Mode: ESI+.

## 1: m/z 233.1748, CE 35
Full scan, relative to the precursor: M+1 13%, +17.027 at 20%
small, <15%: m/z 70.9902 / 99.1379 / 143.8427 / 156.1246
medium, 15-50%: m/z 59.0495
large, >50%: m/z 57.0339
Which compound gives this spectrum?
The ion is C12H25O4+. Estimated probability 0.97. Elutes at 290 s.
Fragment ions: 57.0339 = C3H5O+; 59.0495 = C3H7O+

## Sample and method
Organism: Vibrio cholerae
Mass spectrometer: Thermo Fusion Orbitrap
Strain: N16961 background
Material: bacterial cells
Method: hilic pos
Run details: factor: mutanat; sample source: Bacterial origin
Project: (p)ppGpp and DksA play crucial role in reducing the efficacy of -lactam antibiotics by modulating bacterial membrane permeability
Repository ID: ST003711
